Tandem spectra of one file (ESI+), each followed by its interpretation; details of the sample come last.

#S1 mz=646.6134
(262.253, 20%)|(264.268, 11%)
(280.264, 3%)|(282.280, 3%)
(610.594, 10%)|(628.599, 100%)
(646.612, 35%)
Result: C42H80NO3+; most likely C42H79NO3 as [M+H]+. No structure assigned. Confidence 0.99. RT = 492 s.
Peak assignments: m/z 262.253 C18H32N+; m/z 264.268 C18H34N+; m/z 610.594 C42H76NO+ loss of 2 H2O; m/z 628.599 C42H78NO2+ loss of H2O; m/z 646.612 precursor

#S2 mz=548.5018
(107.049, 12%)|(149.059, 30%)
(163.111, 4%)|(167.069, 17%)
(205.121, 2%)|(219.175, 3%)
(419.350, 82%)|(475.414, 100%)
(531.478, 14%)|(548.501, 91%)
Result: Ion formula C35H66NO3+; adduct and structure open. Confidence 1.00. RT = 494 s.
Peak assignments: m/z 107.049 C7H7O+; m/z 149.059 C9H9O2+; m/z 167.069 C9H11O3+; m/z 419.350 C27H47O3+; m/z 475.414 C31H55O3+ loss of C4H11N; m/z 531.478 C35H63O3+ loss of NH3; m/z 548.501 precursor

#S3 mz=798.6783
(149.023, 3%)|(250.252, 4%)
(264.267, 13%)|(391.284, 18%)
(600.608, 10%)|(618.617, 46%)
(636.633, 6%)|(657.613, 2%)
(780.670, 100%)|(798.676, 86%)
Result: C47H92NO8+; most likely C47H91NO8 as [M+H]+. No structure assigned. Confidence 0.99. RT = 495 s.
Peak assignments: m/z 250.252 C17H32N+; m/z 264.267 C18H34N+; m/z 391.284 C24H39O4+; m/z 600.608 C41H78NO+; m/z 618.617 C41H80NO2+; m/z 780.670 C47H90NO7+ loss of H2O; m/z 798.676 precursor

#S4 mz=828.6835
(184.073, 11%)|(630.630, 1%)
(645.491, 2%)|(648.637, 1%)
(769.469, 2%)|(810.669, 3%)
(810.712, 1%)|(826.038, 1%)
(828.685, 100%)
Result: ether phosphatidylcholine; PC O-40:2; C48H94NO7P; [M+H]+. RT = 501 s.
Peak assignments: m/z 184.073 C5H15NO4P+; m/z 810.669 C48H93NO6P+ loss of H2O; m/z 828.685 precursor

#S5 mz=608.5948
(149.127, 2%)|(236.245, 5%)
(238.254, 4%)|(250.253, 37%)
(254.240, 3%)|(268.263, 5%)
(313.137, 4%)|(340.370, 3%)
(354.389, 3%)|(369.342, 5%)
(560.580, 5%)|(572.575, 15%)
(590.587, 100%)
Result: C39H78NO3+; most likely C39H77NO3 as [M+H]+. No structure assigned. Class: Sphingolipids. Confidence 0.97. RT = 502 s.
Peak assignments: m/z 250.253 C17H32N+; m/z 268.263 C17H34NO+; m/z 572.575 C39H74NO+ loss of 2 H2O; m/z 590.587 C39H76NO2+ loss of H2O

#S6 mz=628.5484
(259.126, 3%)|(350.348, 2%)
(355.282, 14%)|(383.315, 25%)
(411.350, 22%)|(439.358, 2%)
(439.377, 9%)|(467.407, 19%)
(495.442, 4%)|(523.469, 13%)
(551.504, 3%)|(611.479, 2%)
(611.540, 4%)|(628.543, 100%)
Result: triacylglycerol; TG 34:0; C37H70O6; [M+NH4]+. RT = 502 s.
Peak assignments: m/z 355.282 C21H39O4+; m/z 383.315 C23H43O4+; m/z 439.377 C27H51O4+; m/z 467.407 C29H55O4+; m/z 523.469 C33H63O4+; m/z 551.504 C35H67O4+ loss of C2H7NO2; m/z 628.543 precursor

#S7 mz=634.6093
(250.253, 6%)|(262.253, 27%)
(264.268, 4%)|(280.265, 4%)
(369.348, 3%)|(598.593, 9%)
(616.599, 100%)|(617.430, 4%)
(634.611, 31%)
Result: C41H80NO3+; most likely C41H79NO3 as [M+H]+. No structure assigned. Confidence 0.99. RT = 503 s.
Peak assignments: m/z 250.253 C17H32N+; m/z 262.253 C18H32N+; m/z 264.268 C18H34N+; m/z 598.593 C41H76NO+ loss of 2 H2O; m/z 616.599 C41H78NO2+ loss of H2O; m/z 634.611 precursor

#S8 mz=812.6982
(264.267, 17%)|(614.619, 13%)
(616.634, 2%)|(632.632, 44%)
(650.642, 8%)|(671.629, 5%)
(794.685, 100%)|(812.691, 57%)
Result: C48H94NO8+; most likely C48H93NO8 as [M+H]+. No structure assigned. Class: Sphingolipids. Confidence 1.00. RT = 507 s.
Peak assignments: m/z 264.267 C18H34N+; m/z 614.619 C42H80NO+; m/z 632.632 C42H82NO2+; m/z 650.642 C42H84NO3+; m/z 671.629 C45H83O3+; m/z 794.685 C48H92NO7+ loss of H2O; m/z 812.691 precursor

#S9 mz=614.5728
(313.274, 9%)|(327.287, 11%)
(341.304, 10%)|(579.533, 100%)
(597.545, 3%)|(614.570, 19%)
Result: Ion formula probably C37H76NO5+. RT = 509 s.
Peak assignments: m/z 313.274 C19H37O3+; m/z 327.287 C20H39O3+; m/z 341.304 C21H41O3+; m/z 579.533 C37H71O4+ loss of H2O + NH3; m/z 614.570 precursor

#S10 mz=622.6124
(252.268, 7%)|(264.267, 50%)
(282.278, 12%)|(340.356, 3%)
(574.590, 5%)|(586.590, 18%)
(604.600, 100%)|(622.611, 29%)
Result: [M+H]+ of Cer 18:1;O2/22:0, C40H79NO3 (rule-based lipid annotation). RT = 510 s.
Peak assignments: m/z 252.268 C17H34N+; m/z 264.267 C18H34N+; m/z 282.278 C18H36NO+; m/z 574.590 C39H76NO+ loss of CH4O2; m/z 586.590 C40H76NO+ loss of 2 H2O; m/z 604.600 C40H78NO2+ loss of H2O; m/z 622.611 precursor

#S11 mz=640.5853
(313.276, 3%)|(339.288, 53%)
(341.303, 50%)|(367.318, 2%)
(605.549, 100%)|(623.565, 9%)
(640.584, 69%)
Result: diacylglycerol; DG 18:0_18:1; C39H74O5; [M+NH4]+. RT = 512 s.
Peak assignments: m/z 339.288 C21H39O3+; m/z 341.303 C21H41O3+; m/z 605.549 C39H73O4+ loss of H2O + NH3; m/z 640.584 precursor

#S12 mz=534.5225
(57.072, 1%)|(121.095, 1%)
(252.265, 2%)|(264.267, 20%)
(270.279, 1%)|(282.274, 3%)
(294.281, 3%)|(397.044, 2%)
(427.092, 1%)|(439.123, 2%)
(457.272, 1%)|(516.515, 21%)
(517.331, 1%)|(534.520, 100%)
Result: Fragments are those of a ceramide. Mass fits Cer 18:1;O2/17:0, C35H69NO3, as [M+H-H2O]+. RT = 514 s.
Peak assignments: m/z 264.267 C18H34N+; m/z 270.279 C17H36NO+; m/z 516.515 C35H66NO+ loss of H2O; m/z 534.520 precursor

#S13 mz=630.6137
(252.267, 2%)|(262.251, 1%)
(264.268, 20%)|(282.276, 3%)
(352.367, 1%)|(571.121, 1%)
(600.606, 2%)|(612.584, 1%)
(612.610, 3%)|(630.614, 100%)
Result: Ion formula C42H80NO2+; adduct and structure open. Confidence 1.00. RT = 515 s.
Peak assignments: m/z 252.267 C17H34N+; m/z 264.268 C18H34N+; m/z 600.606 C41H78NO+ loss of CH2O; m/z 612.610 C42H78NO+ loss of H2O; m/z 630.614 precursor

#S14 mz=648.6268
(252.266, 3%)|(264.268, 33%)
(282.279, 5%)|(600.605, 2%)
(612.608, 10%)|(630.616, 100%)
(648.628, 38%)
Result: Fragments are those of a ceramide. Mass fits Cer 18:1;O2/24:1, C42H81NO3, as [M+H]+. RT = 515 s.
Peak assignments: m/z 264.268 C18H34N+; m/z 282.279 C18H36NO+; m/z 612.608 C42H78NO+ loss of 2 H2O; m/z 630.616 C42H80NO2+ loss of H2O; m/z 648.628 precursor

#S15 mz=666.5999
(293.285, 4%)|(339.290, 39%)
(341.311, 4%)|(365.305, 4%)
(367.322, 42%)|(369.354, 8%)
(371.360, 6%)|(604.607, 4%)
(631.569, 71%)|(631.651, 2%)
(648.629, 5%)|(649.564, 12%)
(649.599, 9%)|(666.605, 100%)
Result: diacylglycerol; DG 18:1_20:1; C41H76O5; [M+NH4]+. RT = 515 s.
Peak assignments: m/z 293.285 C20H37O+; m/z 339.290 C21H39O3+; m/z 365.305 C23H41O3+; m/z 367.322 C23H43O3+; m/z 666.605 precursor

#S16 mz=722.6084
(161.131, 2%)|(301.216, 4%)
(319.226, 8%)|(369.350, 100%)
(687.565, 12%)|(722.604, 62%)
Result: Lipid CE 20:4;O2 (C47H76O4, [M+NH4]+); chains and positions are not fixed. Confidence 0.93. RT = 518 s.
Peak assignments: m/z 301.216 C20H29O2+; m/z 319.226 C20H31O3+; m/z 369.350 C27H45+; m/z 722.604 precursor

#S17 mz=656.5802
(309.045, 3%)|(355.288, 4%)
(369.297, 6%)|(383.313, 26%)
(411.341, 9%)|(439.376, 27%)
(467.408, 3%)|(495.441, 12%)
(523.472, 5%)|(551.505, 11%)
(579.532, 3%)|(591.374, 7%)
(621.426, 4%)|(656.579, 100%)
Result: Ion formula C39H78NO6+; adduct and structure open. Confidence 1.00. RT = 529 s.
Peak assignments: m/z 355.288 C24H37NO+•; m/z 369.297 C22H41O4+; m/z 383.313 C23H43O4+; m/z 439.376 C27H51O4+; m/z 467.408 C29H55O4+; m/z 495.441 C31H59O4+; m/z 523.472 C33H63O4+; m/z 579.532 C37H71O4+ loss of C2H7NO2; m/z 656.579 precursor

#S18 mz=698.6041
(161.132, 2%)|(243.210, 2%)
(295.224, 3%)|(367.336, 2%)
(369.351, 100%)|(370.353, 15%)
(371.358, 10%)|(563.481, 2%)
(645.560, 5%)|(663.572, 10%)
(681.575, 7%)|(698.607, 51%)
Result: C45H80NO4+; most likely C45H76O4 as [M+NH4]+. No structure assigned. Confidence 0.93. RT = 530 s.
Peak assignments: m/z 369.351 C27H45+; m/z 645.560 C45H73O2+ loss of 2 H2O + NH3; m/z 663.572 C45H75O3+ loss of H2O + NH3; m/z 698.607 precursor

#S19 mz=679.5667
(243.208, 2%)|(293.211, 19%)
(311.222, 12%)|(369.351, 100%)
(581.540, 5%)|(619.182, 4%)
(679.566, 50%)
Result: Ion formula C45H75O4+; adduct and structure open. Confidence 0.98. RT = 532 s.
Peak assignments: m/z 293.211 C18H29O3+; m/z 311.222 C18H31O4+; m/z 369.351 C27H45+; m/z 679.566 precursor

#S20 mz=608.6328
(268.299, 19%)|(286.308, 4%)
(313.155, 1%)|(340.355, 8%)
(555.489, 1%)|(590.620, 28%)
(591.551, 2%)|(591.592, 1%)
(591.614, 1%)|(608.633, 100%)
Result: C40H82NO2+; most likely C40H81NO2 as [M+H]+. No structure assigned. Confidence 1.00. RT = 539 s.
Ranked candidates for C40H81NO2 [M+H]+: N-[(2S,3R)-3-hydroxyoctadecan-2-yl]docosanamide, CCCCCCCCCCCCCCCCCCCCCC(=O)NC(C)C(O)CCCCCCCCCCCCCCC (0.30); CCCCCCCCCCCCCCCCCCCCCC(=O)NC(CO)CCCCCCCCCCCCCCCC (in silico) (0.05); not listed (0.65)
Peak assignments: m/z 268.299 C18H38N+; m/z 340.355 C22H46NO+; m/z 590.620 C40H80NO+ loss of H2O; m/z 608.633 precursor

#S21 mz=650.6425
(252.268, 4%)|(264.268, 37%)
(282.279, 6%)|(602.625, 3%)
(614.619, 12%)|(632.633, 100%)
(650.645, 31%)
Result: Fragments are those of a ceramide. Mass fits Cer 18:1;O2/24:0, C42H83NO3, as [M+H]+. RT = 540 s.
Peak assignments: m/z 264.268 C18H34N+; m/z 282.279 C18H36NO+; m/z 614.619 C42H80NO+ loss of 2 H2O; m/z 632.633 C42H82NO2+ loss of H2O; m/z 650.645 precursor

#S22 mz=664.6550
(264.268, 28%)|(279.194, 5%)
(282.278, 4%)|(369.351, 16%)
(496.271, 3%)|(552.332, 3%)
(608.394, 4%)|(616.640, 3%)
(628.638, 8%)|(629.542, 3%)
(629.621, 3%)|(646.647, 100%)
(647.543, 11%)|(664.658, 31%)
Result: C43H86NO3+; most likely C43H85NO3 as [M+H]+. No structure assigned. Confidence 0.94. RT = 547 s.
Peak assignments: m/z 264.268 C18H34N+; m/z 282.278 C18H36NO+; m/z 628.638 C43H82NO+ loss of 2 H2O; m/z 646.647 C43H84NO2+ loss of H2O; m/z 664.658 precursor

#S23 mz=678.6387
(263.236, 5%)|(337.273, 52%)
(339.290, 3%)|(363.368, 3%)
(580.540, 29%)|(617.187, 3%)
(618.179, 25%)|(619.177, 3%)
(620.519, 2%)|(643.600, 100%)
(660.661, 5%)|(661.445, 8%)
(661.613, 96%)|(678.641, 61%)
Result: C43H84NO4+; most likely C43H80O4 as [M+NH4]+. No structure assigned. Class: Glycerolipids. Confidence 0.99. RT = 547 s.
Peak assignments: m/z 263.236 C18H31O+; m/z 337.273 C21H37O3+; m/z 643.600 C43H79O3+ loss of H2O + NH3; m/z 661.613 C43H81O4+ loss of NH3; m/z 678.641 precursor

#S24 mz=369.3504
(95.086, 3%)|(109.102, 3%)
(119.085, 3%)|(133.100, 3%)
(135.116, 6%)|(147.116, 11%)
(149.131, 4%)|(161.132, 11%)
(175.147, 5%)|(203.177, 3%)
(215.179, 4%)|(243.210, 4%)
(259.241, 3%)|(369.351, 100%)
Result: Ion formula C27H45+; adduct and structure open. Confidence 1.00. RT = 557 s.
Peak assignments: m/z 95.086 C7H11+; m/z 109.102 C8H13+; m/z 119.085 C9H11+; m/z 135.116 C10H15+; m/z 147.116 C11H15+; m/z 149.131 C11H17+; m/z 161.132 C12H17+; m/z 215.179 C16H23+; m/z 243.210 C18H27+; m/z 259.241 C19H31+; m/z 369.351 precursor

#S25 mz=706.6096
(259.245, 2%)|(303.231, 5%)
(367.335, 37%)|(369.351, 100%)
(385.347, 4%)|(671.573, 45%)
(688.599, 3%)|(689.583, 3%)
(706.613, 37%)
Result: Lipid CE 20:4;O (C47H76O3, [M+NH4]+); chains and positions are not fixed. Confidence 0.98. RT = 560 s.
Peak assignments: m/z 303.231 C20H31O2+; m/z 367.335 C27H43+; m/z 369.351 C27H45+; m/z 671.573 C47H75O2+ loss of H2O + NH3; m/z 706.613 precursor

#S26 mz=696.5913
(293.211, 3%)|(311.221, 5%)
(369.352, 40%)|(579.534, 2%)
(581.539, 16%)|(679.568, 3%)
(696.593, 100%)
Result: Ion formula C45H78NO4+; adduct and structure open. Confidence 0.99. RT = 563 s.
Peak assignments: m/z 293.211 C18H29O3+; m/z 311.221 C18H31O4+; m/z 369.352 C27H45+; m/z 579.534 C37H71O4+; m/z 679.568 C45H75O4+ loss of NH3; m/z 696.593 precursor

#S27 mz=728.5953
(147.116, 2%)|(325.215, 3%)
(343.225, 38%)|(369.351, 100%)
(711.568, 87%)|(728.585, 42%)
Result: Ion formula C47H79NNaO3+; adduct and structure open. This ion alone may not settle the call. Confidence 0.95. RT = 563 s.
Peak assignments: m/z 369.351 C27H45+; m/z 711.568 C47H76NaO3+ loss of NH3

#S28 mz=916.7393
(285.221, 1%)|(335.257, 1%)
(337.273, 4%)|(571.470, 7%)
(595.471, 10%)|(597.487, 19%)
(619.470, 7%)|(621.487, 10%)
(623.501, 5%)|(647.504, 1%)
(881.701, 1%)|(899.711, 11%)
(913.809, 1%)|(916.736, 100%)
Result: Level 3: TG 56:10 | C59H94O6 | [M+NH4]+. RT = 582 s.
Peak assignments: m/z 285.221 C20H29O+; m/z 335.257 C21H35O3+; m/z 337.273 C21H37O3+; m/z 571.470 C37H63O4+; m/z 595.471 C39H63O4+; m/z 597.487 C39H65O4+; m/z 619.470 C41H63O4+; m/z 621.487 C41H65O4+; m/z 623.501 C41H67O4+; m/z 647.504 C43H67O4+; m/z 881.701 C59H93O5+ loss of H2O + NH3; m/z 899.711 C59H95O6+ loss of NH3; m/z 916.736 precursor

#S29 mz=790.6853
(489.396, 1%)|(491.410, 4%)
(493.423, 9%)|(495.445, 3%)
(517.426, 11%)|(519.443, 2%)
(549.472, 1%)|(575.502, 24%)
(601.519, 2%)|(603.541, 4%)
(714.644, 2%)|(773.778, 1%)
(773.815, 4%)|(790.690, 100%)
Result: C49H92NO6+; most likely C49H88O6 as [M+NH4]+. No structure assigned. Confidence 0.95. RT = 585 s.
Peak assignments: m/z 491.410 C31H55O4+; m/z 493.423 C31H57O4+; m/z 517.426 C33H57O4+; m/z 519.443 C33H59O4+; m/z 575.502 C37H67O4+; m/z 601.519 C39H69O4+; m/z 790.690 precursor

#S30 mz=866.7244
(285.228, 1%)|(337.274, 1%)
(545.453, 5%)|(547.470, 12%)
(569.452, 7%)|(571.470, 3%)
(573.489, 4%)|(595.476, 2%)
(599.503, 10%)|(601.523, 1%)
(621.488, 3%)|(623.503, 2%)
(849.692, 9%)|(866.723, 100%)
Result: Ion formula C55H96NO6+; adduct and structure open. Class: Glycerolipids. Confidence 0.99. RT = 585 s.
Peak assignments: m/z 337.274 C21H37O3+; m/z 545.453 C35H61O4+; m/z 547.470 C35H63O4+; m/z 569.452 C37H61O4+; m/z 571.470 C37H63O4+; m/z 595.476 C35H65NO6+•; m/z 599.503 C39H67O4+; m/z 621.488 C41H65O4+; m/z 623.503 C41H67O4+; m/z 849.692 C55H93O6+ loss of NH3; m/z 866.723 precursor

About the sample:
Organism: Mus musculus
Material: plasma
Treatment: high-fat diet plus streptozotocin
Strain: C57BL/6
Time: 16 weeks of age
Project: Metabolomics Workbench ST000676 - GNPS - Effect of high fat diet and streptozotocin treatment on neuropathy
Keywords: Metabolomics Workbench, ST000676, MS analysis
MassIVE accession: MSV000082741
